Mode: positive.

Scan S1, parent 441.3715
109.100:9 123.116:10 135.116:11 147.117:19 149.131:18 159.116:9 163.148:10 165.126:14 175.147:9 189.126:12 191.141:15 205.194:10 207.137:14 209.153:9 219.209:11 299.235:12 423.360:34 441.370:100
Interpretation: Ion formula C30H49O2+; adduct and structure open. RT 10.6 min.
Peaks: 441.370 = precursor; 423.360 = C30H47O+ (H2O lost); 299.235 = C21H31O+; 219.209 = C16H27+; 209.153 = C13H21O2+; 207.137 = C13H19O2+; 205.194 = C15H25+; 191.141 = C13H19O+; 189.126 = C13H17O+; 175.147 = C13H19+; 165.126 = C11H17O+; 163.148 = C12H19+; 159.116 = C12H15+; 147.117 = C11H15+; 135.116 = C10H15+; 123.116 = C9H15+; 109.100 = C8H13+

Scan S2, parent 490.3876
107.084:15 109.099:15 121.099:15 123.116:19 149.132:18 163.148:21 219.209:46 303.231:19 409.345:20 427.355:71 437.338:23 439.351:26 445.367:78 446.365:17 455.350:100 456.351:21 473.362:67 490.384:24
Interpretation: Ion formula C30H52NO4+; adduct and structure open. RT 10.6 min.
Peaks: 490.384 = precursor; 473.362 = C30H49O4+ (NH3 lost); 455.350 = C30H47O3+ (H2O + NH3 lost); 446.365 = C28H48NO3+ (C2H4O lost); 445.367 = C29H49O3+ (CH3NO lost); 437.338 = C30H45O2+ (2 H2O + NH3 lost); 427.355 = C29H47O2+ (CH5NO2 lost); 409.345 = C29H45O+ (CH7NO3 lost); 303.231 = C20H31O2+; 219.209 = C16H27+; 163.148 = C12H19+; 123.116 = C9H15+; 109.099 = C8H13+; 107.084 = C8H11+

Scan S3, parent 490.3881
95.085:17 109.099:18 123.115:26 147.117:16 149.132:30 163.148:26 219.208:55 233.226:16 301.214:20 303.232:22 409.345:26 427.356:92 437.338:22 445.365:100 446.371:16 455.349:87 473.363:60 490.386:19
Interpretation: Ion formula C30H52NO4+; adduct and structure open. RT 10.6 min.
Peaks: 490.386 = precursor; 473.363 = C30H49O4+ (NH3 lost); 455.349 = C30H47O3+ (H2O + NH3 lost); 445.365 = C29H49O3+ (CH3NO lost); 437.338 = C30H45O2+ (2 H2O + NH3 lost); 427.356 = C29H47O2+ (CH5NO2 lost); 409.345 = C29H45O+ (CH7NO3 lost); 303.232 = C20H31O2+; 301.214 = C20H29O2+; 233.226 = C17H29+; 219.208 = C16H27+; 163.148 = C12H19+; 147.117 = C11H15+; 123.115 = C9H15+; 109.099 = C8H13+; 95.085 = C7H11+

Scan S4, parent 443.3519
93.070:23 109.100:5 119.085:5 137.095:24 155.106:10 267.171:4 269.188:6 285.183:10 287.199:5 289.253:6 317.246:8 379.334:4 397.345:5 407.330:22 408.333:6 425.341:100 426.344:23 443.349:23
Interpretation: Ion formula C29H47O3+; adduct and structure open. RT 10.6 min.
Peaks: 443.349 = precursor; 425.341 = C29H45O2+ (H2O lost); 407.330 = C29H43O+ (2 H2O lost); 397.345 = C28H45O+ (CH2O2 lost); 379.334 = C28H43+ (CH2O2 + H2O lost); 317.246 = C21H33O2+; 289.253 = C20H33O+; 287.199 = C19H27O2+; 285.183 = C19H25O2+; 269.188 = C19H25O+; 155.106 = C9H15O2+; 137.095 = C9H13O+; 119.085 = C9H11+; 109.100 = C8H13+; 93.070 = C7H9+

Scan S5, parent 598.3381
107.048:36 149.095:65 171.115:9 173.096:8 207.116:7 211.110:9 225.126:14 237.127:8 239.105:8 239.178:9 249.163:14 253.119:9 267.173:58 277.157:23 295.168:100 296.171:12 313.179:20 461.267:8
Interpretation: C34H48NO8+; most likely C34H44O8 as [M+NH4]+. No structure assigned. Class: Prenol lipids. RT 10.7 min.
Peaks: 461.267 = C30H37O4+; 313.179 = C20H25O3+; 295.168 = C20H23O2+; 277.157 = C20H21O+; 267.173 = C19H23O+; 253.119 = C17H17O2+; 249.163 = C19H21+; 239.178 = C18H23+; 239.105 = C16H15O2+; 237.127 = C17H17O+; 225.126 = C16H17O+; 211.110 = C15H15O+; 207.116 = C16H15+; 173.096 = C12H13O+; 171.115 = C13H15+; 149.095 = C10H13O+; 107.048 = C7H7O+

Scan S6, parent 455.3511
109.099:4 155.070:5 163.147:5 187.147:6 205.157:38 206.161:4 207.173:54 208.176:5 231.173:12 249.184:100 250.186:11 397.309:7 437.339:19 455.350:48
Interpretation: Ion formula C30H47O3+; adduct and structure open. RT 10.7 min.
Peaks: 455.350 = precursor; 437.339 = C30H45O2+ (H2O lost); 397.309 = C27H41O2+ (C3H6O lost); 249.184 = C16H25O2+; 231.173 = C16H23O+; 207.173 = C14H23O+; 205.157 = C14H21O+; 187.147 = C14H19+; 163.147 = C12H19+; 155.070 = C8H11O3+; 109.099 = C8H13+

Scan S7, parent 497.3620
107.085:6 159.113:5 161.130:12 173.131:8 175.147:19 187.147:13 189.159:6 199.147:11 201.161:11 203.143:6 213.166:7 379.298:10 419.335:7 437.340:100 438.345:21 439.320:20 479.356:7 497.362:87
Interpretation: Ion formula C32H49O4+; adduct and structure open. RT 10.7 min.
Peaks: 497.362 = precursor; 479.356 = C32H47O3+ (H2O lost); 439.320 = C29H43O3+ (C3H6O lost); 437.340 = C30H45O2+ (C2H4O2 lost); 419.335 = C30H43O+ (C2H6O3 lost); 379.298 = C27H39O+; 213.166 = C16H21+; 203.143 = C14H19O+; 201.161 = C15H21+; 199.147 = C15H19+; 187.147 = C14H19+; 175.147 = C13H19+; 173.131 = C13H17+; 107.085 = C8H11+

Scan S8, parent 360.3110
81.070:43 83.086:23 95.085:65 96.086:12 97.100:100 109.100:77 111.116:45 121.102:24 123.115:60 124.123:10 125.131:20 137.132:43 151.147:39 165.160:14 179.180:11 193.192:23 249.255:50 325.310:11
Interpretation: C20H42NO4+; most likely C20H38O4 as [M+NH4]+. No structure assigned. RT 10.7 min.
Peaks: 249.255 = C18H33+; 179.180 = C13H23+; 151.147 = C11H19+; 137.132 = C10H17+; 125.131 = C9H17+; 111.116 = C8H15+; 109.100 = C8H13+; 97.100 = C7H13+; 95.085 = C7H11+; 83.086 = C6H11+; 81.070 = C6H9+

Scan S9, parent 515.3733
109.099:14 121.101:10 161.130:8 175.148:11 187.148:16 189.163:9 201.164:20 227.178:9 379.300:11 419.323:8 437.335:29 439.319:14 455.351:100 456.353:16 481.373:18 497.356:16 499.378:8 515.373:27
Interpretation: Ion formula C32H51O5+; adduct and structure open. RT 10.7 min.
Peaks: 515.373 = precursor; 497.356 = C32H49O4+ (H2O lost); 455.351 = C30H47O3+ (C2H4O2 lost); 439.319 = C29H43O3+ (C3H8O2 lost); 379.300 = C27H39O+; 227.178 = C17H23+; 201.164 = C15H21+; 189.163 = C14H21+; 187.148 = C14H19+; 175.148 = C13H19+; 109.099 = C8H13+

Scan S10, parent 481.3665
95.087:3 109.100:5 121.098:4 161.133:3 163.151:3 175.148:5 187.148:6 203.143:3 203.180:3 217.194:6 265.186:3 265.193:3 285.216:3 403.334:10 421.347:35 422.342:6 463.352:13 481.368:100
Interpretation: Ion formula C32H49O3+; adduct and structure open. RT 10.7 min.
Peaks: 481.368 = precursor; 463.352 = C32H47O2+ (H2O lost); 421.347 = C30H45O+ (C2H4O2 lost); 403.334 = C30H43+ (C2H6O3 lost); 265.193 = C20H25+; 217.194 = C16H25+; 203.180 = C15H23+; 203.143 = C14H19O+; 187.148 = C14H19+; 175.148 = C13H19+; 109.100 = C8H13+; 95.087 = C7H11+

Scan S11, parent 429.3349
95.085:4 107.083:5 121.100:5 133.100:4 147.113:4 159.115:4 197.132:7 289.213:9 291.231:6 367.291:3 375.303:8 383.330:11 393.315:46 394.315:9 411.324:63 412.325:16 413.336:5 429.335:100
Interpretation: Ion formula C28H45O3+; adduct and structure open. RT 10.8 min.
Peaks: 429.335 = precursor; 411.324 = C28H43O2+ (H2O lost); 393.315 = C28H41O+ (2 H2O lost); 383.330 = C27H43O+ (CH2O2 lost); 375.303 = C28H39+ (3 H2O lost); 291.231 = C19H31O2+; 289.213 = C19H29O2+; 197.132 = C15H17+; 159.115 = C12H15+; 95.085 = C7H11+

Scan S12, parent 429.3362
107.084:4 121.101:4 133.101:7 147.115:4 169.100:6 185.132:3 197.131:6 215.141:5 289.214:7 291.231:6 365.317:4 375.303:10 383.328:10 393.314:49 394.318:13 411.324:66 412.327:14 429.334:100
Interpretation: Ion formula C28H45O3+; adduct and structure open. RT 10.8 min.
Peaks: 429.334 = precursor; 411.324 = C28H43O2+ (H2O lost); 393.314 = C28H41O+ (2 H2O lost); 383.328 = C27H43O+ (CH2O2 lost); 375.303 = C28H39+ (3 H2O lost); 365.317 = C27H41+ (CH2O2 + H2O lost); 291.231 = C19H31O2+; 289.214 = C19H29O2+; 215.141 = C15H19O+; 197.131 = C15H17+; 185.132 = C14H17+; 169.100 = C13H13+; 147.115 = C11H15+; 107.084 = C8H11+

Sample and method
Sample origin: Euphorbia milii
Mass spectrometer: Maxis II q-TOF
Preparation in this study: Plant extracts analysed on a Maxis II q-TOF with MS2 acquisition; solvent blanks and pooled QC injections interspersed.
Project: Various plant parts
Keywords: Euphorbia, LC-MS
Accession: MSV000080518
